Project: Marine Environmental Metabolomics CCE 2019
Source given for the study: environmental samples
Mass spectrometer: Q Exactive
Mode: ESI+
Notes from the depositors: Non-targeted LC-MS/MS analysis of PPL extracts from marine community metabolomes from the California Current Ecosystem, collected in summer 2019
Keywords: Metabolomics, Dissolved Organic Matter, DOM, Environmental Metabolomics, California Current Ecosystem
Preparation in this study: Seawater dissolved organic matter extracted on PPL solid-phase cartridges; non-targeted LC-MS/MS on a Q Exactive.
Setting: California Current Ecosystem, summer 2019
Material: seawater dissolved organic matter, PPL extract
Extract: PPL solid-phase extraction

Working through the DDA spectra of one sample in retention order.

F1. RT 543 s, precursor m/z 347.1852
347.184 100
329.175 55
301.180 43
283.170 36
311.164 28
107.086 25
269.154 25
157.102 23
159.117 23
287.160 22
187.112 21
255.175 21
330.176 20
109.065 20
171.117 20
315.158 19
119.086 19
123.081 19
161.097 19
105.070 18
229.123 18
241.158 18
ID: Unassigned.

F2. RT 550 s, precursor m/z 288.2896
288.290 100 C17H38NO2+ precursor
106.087 24
88.076 22
227.201 7
149.060 6
150.063 5
270.155 3
242.161 2
256.108 2
85.102 2 C6H13+
270.279 2 C17H36NO+
150.100 2
83.050 2 C5H7O+
243.083 1
253.122 1
228.145 1
224.152 1
172.121 1
171.117 1
147.116 1
214.096 1
158.105 1
ID: Ion formula C17H38NO2+; adduct and structure open. Estimated probability 1.00.

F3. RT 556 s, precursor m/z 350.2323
315.195 100 C20H27O3+
333.206 100
297.185 84
333.169 49
287.200 48 C19H27O2+
269.190 46 C19H25O+
315.159 32
201.127 27 C14H17O+
81.070 26 C6H9+
287.164 25 C18H23O3+
105.070 23 C8H9+
109.102 21 C8H13+
157.102 21
159.117 21 C12H15+
273.185 20 C18H25O2+
145.101 20
173.132 19 C13H17+
350.237 19 C20H32NO4+ precursor
119.086 19 C9H11+
219.138 18 C14H19O2+
213.128 17
171.117 16 C13H15+
ID: Ion C20H32NO4+, likely [M+NH4]+ of C20H28O4; structure open. Estimated probability 0.97.

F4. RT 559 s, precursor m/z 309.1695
291.159 100 C17H23O4+
263.164 94 C16H23O3+
207.101 15
291.194 7
119.086 7 C9H11+
133.101 7
273.183 6
107.086 5 C8H11+
175.112 5 C12H15O+
121.102 5 C9H13+
157.101 5
203.106 5
273.153 5
145.102 5
274.188 5
95.086 5 C7H11+
161.096 4 C11H13O+
159.117 4 C12H15+
93.070 4 C7H9+
109.102 4 C8H13+
105.070 4 C8H9+
147.117 4 C11H15+
ID: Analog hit: a known compound | CC(C(=O)O)=C1CCC2(C)CCC(O)C(C)C2C1=O | [M+H]+ | delta +42.0106 | +C2H2O. So [M+H]+ of C17H24O5. The link is tentative.

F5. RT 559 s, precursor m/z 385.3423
385.342 100 C22H45N2O3+ precursor
142.159 48 C9H20N+
202.180 44 C11H24NO2+
226.180 33 C13H24NO2+
244.191 16 C13H26NO3+
184.170 10 C11H22NO+
256.190 9 C14H26NO3+
86.061 7 C4H8NO+
128.071 5 C6H10NO2+
144.066 3 C6H10NO3+
367.189 2
90.056 2 C3H8NO2+
81.070 2
145.101 2
114.055 2
339.196 2
107.086 2
119.086 2
109.101 2
95.086 2
93.070 2
161.096 2
ID: Ion C22H45N2O3+, likely [M+H]+ of C22H44N2O3; structure open. Estimated probability 0.92.

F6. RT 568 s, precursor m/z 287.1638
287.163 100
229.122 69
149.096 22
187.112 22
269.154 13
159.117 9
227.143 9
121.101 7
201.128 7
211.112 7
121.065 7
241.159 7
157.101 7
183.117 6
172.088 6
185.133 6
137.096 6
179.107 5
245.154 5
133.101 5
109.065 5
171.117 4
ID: No confident match or formula.

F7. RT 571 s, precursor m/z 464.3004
109.102 100 C8H13+
428.280 94 C26H38NO4+
135.117 91 C10H15+
121.101 80 C9H13+
151.112 74 C10H15O+
107.086 63 C8H11+
185.133 58 C14H17+
159.117 58 C12H15+
446.291 55 C26H40NO5+
171.117 53 C13H15+
106.050 52 C3H8NO3+
133.101 48
145.101 46
147.117 45 C11H15+
173.133 43 C13H17+
241.195 39 C18H25+
346.238 39 C21H32NO3+
95.086 35 C7H11+
119.086 34 C9H11+
135.081 34 C9H11O+
214.144 34 C11H20NO3+
93.070 31 C7H9+
ID: Ion formula C26H42NO6+; adduct and structure open. Estimated probability 1.00.

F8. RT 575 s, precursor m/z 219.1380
219.138 100 C14H19O2+ precursor
173.133 47 C13H17+
201.128 27 C14H17O+
159.117 24 C12H15+
131.086 23 C10H11+
145.101 20
177.091 16 C11H13O2+
119.086 14 C9H11+
159.080 14 C11H11O+
121.101 12 C9H13+
105.070 12 C8H9+
173.096 11
191.106 11 C12H15O2+
133.101 10
177.127 10 C12H17O+
191.143 9 C13H19O+
201.164 9
163.075 8 C10H11O2+
123.044 8
81.070 7 C6H9+
95.086 6 C7H11+
107.086 6 C8H11+
ID: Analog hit: parthenolide | C=C1C(=O)OC2C1CCC(C)=CCCC1(C)OC21 | [M+H-H2O]+ | delta -12.0000 | -C. Ion formula C14H19O2+. Treat the relationship as a lead only.

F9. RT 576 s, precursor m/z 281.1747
221.154 100 C14H21O2+
207.102 74 C12H15O3+
165.091 27 C10H13O2+
281.176 23 C16H25O4+ precursor
225.111 16
195.138 16 C12H19O2+
179.143 10 C12H19O+
135.117 9 C10H15+
95.086 9 C7H11+
107.086 8 C8H11+
123.081 8 C8H11O+
109.102 7 C8H13+
239.082 7
81.070 7 C6H9+
121.101 7 C9H13+
119.086 6 C9H11+
133.101 5
93.071 5 C7H9+
149.096 5 C10H13O+
177.128 5 C12H17O+
105.070 5 C8H9+
245.154 5 C16H21O2+
ID: Ion C16H25O4+, likely [M+H]+ of C16H24O4; structure open. Estimated probability 0.87.

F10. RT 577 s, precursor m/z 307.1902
289.180 100 C18H25O3+
167.070 77
307.190 61 C18H27O4+ precursor
271.170 42 C18H23O2+
121.102 39 C9H13+
261.185 35 C17H25O2+
229.158 31
95.086 29 C7H11+
133.101 29
243.174 28 C17H23O+
159.117 28 C12H15+
107.086 27 C8H11+
247.170 24 C16H23O2+
145.101 23
109.102 22 C8H13+
109.065 21
119.086 21 C9H11+
173.133 21 C13H17+
173.096 18
105.070 18 C8H9+
135.117 18 C10H15+
187.112 17 C13H15O+
ID: Level 3: related to the [M+H-H2O]+ ion of 12,15-dihydroxy-7-methyl-8-oxabicyclo[11.3.0]hexadeca-2,10-dien-9-one, CC1CCCC=CC2CC(O)CC2C(O)C=CC(=O)O1, with +C2H4O (+44.0262 Da). Ion formula C18H27O4+. Treat the relationship as a lead only.

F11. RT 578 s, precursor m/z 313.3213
313.321 100 C19H41N2O+ precursor
172.170 58 C10H22NO+
142.159 47 C9H20N+
295.169 34
109.102 23 C8H13+
171.117 15
253.159 12
95.086 12 C7H11+
211.112 11
267.175 11
81.071 11 C6H9+
183.117 9
123.117 9 C9H15+
107.086 8 C8H11+
157.101 8
83.050 8 C5H7O+
119.086 8 C9H11+
133.101 8
253.121 7
121.101 7 C9H13+
295.134 7
145.101 7
ID: Ion C19H41N2O+, likely [M+H]+ of C19H40N2O; structure open. Class: Carboxylic acids and derivatives. Estimated probability 0.93.

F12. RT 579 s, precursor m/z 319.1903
319.190 100 C19H27O4+ precursor
301.180 70 C19H25O3+
273.185 42 C18H25O2+
157.101 29
121.102 28 C9H13+
119.086 27 C9H11+
95.086 26 C7H11+
283.170 25 C19H23O2+
145.101 25
109.102 24 C8H13+
283.283 24
107.086 24 C8H11+
259.170 24 C17H23O2+
159.117 23 C12H15+
171.117 23 C13H15+
255.175 23 C18H23O+
173.133 22 C13H17+
301.292 22
301.144 22
93.070 21 C7H9+
133.101 21
185.133 20 C14H17+
ID: Level 3: related to the [M+H]+ ion of 3,8,12,16-tetramethyl-7,18-dioxatricyclo[13.3.0.06,8]octadeca-2,11,15-trien-17-one, CC1=CCCC2(C)OC2CCC(C)=CC2OC(=O)C(C)=C2CC1, with +O -CH2 (+1.9793 Da). That gives C19H26O4 ([M+H]+). The link is tentative.

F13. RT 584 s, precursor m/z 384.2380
349.202 100 C20H29O5+
331.191 94 C20H27O4+
151.112 56 C10H15O+
317.175 51 C19H25O4+
95.086 33 C7H11+
335.185 32 C19H27O5+
313.180 32 C20H25O3+
237.112 30
167.071 30 C9H11O3+
271.169 28 C18H23O2+
133.102 28
229.159 26
299.163 26
305.211 26 C19H29O3+
107.086 24 C8H11+
119.086 22 C9H11+
367.172 21
159.117 21 C12H15+
179.106 20 C11H15O2+
145.101 20
367.218 20
366.208 19
ID: Ion C20H34NO6+, likely [M+NH4]+ of C20H30O6; structure open. Estimated probability 0.99.

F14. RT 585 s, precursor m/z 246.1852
105.070 100 C8H9+
246.186 67 C16H24NO+ precursor
119.086 55 C9H11+
145.101 23
109.102 22 C8H13+
229.159 17 C16H21O+
228.147 15
226.235 13
95.086 12 C7H11+
211.149 11 C16H19+
201.164 10 C15H21+
228.111 8
131.086 7 C10H11+
169.102 7 C13H13+
150.091 7 C9H12NO+
158.105 7
146.105 6
157.101 5
81.071 5 C6H9+
152.846 5
83.086 4 C6H11+
111.044 4
ID: Ion formula C16H24NO+; adduct and structure open. Estimated probability 1.00.

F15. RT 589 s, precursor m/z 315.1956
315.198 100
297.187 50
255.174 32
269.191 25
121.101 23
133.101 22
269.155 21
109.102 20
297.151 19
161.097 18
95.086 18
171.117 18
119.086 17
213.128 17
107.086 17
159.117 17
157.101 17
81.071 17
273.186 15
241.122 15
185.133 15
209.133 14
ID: Unknown.

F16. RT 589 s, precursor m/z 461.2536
107.086 100 C8H11+
149.096 69 C10H13O+
461.254 61 C26H37O7+ precursor
121.101 50 C9H13+
425.235 47 C26H33O5+
93.070 41 C7H9+
109.102 39 C8H13+
133.101 37
95.086 36 C7H11+
443.237 33
147.117 32 C11H15+
119.086 28 C9H11+
81.070 28 C6H9+
109.065 28 C7H9O+
401.233 24 C24H33O5+
145.102 24
135.081 24 C9H11O+
233.118 23 C14H17O3+
167.107 22 C10H15O2+
187.113 21 C13H15O+
171.117 21 C13H15+
173.133 20 C13H17+
ID: Ion formula C26H37O7+; adduct and structure open. Estimated probability 1.00.

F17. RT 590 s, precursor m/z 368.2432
333.206 100 C20H29O4+
315.195 65
171.117 26 C13H15+
185.133 22 C14H17+
189.127 20 C13H17O+
297.185 19 C20H25O2+
95.086 19 C7H11+
287.200 19
219.137 18
123.081 17 C8H11O+
291.194 17
305.211 16 C19H29O3+
119.086 15 C9H11+
259.133 15
205.122 15 C13H17O2+
173.133 14 C13H17+
107.086 12 C8H11+
161.132 12 C12H17+
273.184 12
121.101 12 C9H13+
151.112 11 C10H15O+
147.117 11 C11H15+
ID: Ion C20H34NO5+, likely [M+NH4]+ of C20H30O5; structure open. Estimated probability 0.98.

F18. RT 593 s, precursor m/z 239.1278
221.117 100 C13H17O3+
193.122 97 C12H17O2+
137.060 22
239.128 16 C13H19O4+ precursor
165.055 16
83.086 5 C6H11+
151.112 5
133.101 5
175.112 5 C12H15O+
125.060 4
165.127 3 C11H17O+
95.050 2 C6H7O+
147.117 2 C11H15+
95.086 2 C7H11+
157.101 2
121.101 2 C9H13+
203.107 2 C13H15O2+
ID: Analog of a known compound (CC(C(=O)O)=C1CCC2(C)CCC(O)C(C)C2C1=O); mass difference -28.0313, -C2H4. So [M+H]+ of C13H18O4. The formula is firmer than the structure.

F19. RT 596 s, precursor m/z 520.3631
184.073 100 C9H12O4+•
520.364 87 C30H50NO6+ precursor
86.097 13 C5H12N+
125.000 6
236.149 6 C10H22NO5+
100.113 5 C6H14N+
93.070 4 C7H9+
95.086 4 C7H11+
144.102 4
81.071 4
107.086 4
91.055 3
119.086 3
133.102 3
104.107 3
105.070 3
79.055 3
109.101 3
121.101 2
135.117 2
131.086 2
147.117 2
ID: The ion is best explained as C30H50NO6+.

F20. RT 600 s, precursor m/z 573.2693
149.023 100 C8H5O3+
321.170 41 C18H25O5+
235.096 38 C13H15O4+
81.071 3
109.101 3
105.091 3
199.076 3
555.255 3
119.086 3
103.040 2
87.081 2
217.086 2
95.050 2
89.060 2
ID: Ion C31H41O10+, likely [M+H]+ of C31H40O10; structure open. Estimated probability 0.81.

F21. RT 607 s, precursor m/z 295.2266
179.107 100 C11H15O2+
81.071 78 C6H9+
109.102 53 C8H13+
277.215 50
149.132 48 C11H17+
95.086 42 C7H11+
107.086 41 C8H11+
239.070 39
161.096 32 C11H13O+
121.101 32 C9H13+
175.112 29
119.086 29 C9H11+
93.070 26 C7H9+
147.117 23 C11H15+
295.227 23 C18H31O3+ precursor
133.101 22
259.170 21
235.113 21
135.117 20 C10H15+
109.065 18 C7H9O+
105.070 17 C8H9+
171.118 17
ID: Ion formula C18H31O3+; adduct and structure open. Estimated probability 1.00.

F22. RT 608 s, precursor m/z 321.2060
321.207 100 C19H29O4+ precursor
219.138 94 C14H19O2+
191.143 39 C13H19O+
97.029 23 C5H5O2+
289.180 16 C18H25O3+
121.101 10 C9H13+
107.086 10 C8H11+
95.086 9 C7H11+
177.128 8 C12H17O+
135.080 8 C9H11O+
303.195 8 C19H27O3+
93.071 7 C7H9+
135.117 7 C10H15+
133.101 7
173.133 7 C13H17+
119.086 7 C9H11+
145.101 7
285.186 7 C19H25O2+
81.071 6 C6H9+
123.081 6 C8H11O+
109.101 6 C8H13+
163.112 6 C11H15O+
ID: Ion formula C19H29O4+; adduct and structure open. Estimated probability 1.00.

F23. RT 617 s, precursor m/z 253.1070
207.101 100 C12H15O3+
95.086 41 C7H11+
81.071 34 C6H9+
109.102 32 C8H13+
179.107 28 C11H15O2+
151.039 26 C8H7O3+
133.101 21
235.148 19
235.170 19
97.102 19 C7H13+
161.096 17 C11H13O+
83.086 16 C6H11+
121.101 16 C9H13+
123.117 16 C9H15+
119.086 16 C9H11+
147.117 15 C11H15+
93.070 14 C7H9+
189.091 13 C12H13O2+
107.086 13 C8H11+
235.206 13
135.117 12 C10H15+
105.070 12 C8H9+
ID: Ion C13H17O5+, likely [M+H]+ of C13H16O5; structure open. Estimated probability 0.94.

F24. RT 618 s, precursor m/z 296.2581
279.232 100 C18H31O2+
153.127 62 C10H17O+
81.070 51 C6H9+
95.086 48 C7H11+
135.117 43 C10H15+
121.101 40 C9H13+
261.221 37 C18H29O+
93.071 35 C7H9+
109.102 30 C8H13+
107.086 29 C8H11+
83.086 27 C6H11+
233.227 26 C17H29+
296.260 24 C18H34NO2+ precursor
243.210 22
79.055 18 C6H7+
123.117 18 C9H15+
137.133 15 C10H17+
97.102 13 C7H13+
149.133 13 C11H17+
149.096 11 C10H13O+
97.066 10 C6H9O+
147.117 10 C11H15+
ID: Ion formula C18H34NO2+; adduct and structure open. Estimated probability 1.00.

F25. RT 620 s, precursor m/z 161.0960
161.096 100 C11H13O+ precursor
105.070 29 C8H9+
133.101 26
146.072 10 C10H10O+•
91.055 7 C7H7+
131.086 4 C10H11+
121.065 4 C8H9O+
133.065 4 C9H9O+
93.070 3 C7H9+
128.062 2
117.070 2 C9H9+
79.055 1 C6H7+
143.085 1 C11H11+
115.054 1 C9H7+
118.078 1
145.065 1 C10H9O+
131.049 1
107.049 1
103.055 1
95.050 1
119.086 1
ID: Ion formula C11H13O+; adduct and structure open. Estimated probability 1.00.
Chance of each structure: 2,8-dimethyl-3,4-dihydro-2H-chromen-4-ol, Cc1cccc2c1OC(C)CC2O as [M+H-H2O]+ 4%; 2,6-dimethyl-2H-chromene, Cc1ccc2c(c1)C=CC(C)O2 as [M+H]+ 3%; 2,7-dimethyl-2H-chromene, Cc1ccc2c(c1)OC(C)C=C2 as [M+H]+ 3%; Cc1ccc2c(c1)C(O)C(C)CO2 as [M+H-H2O]+ (in silico) 3%; none of these 87%
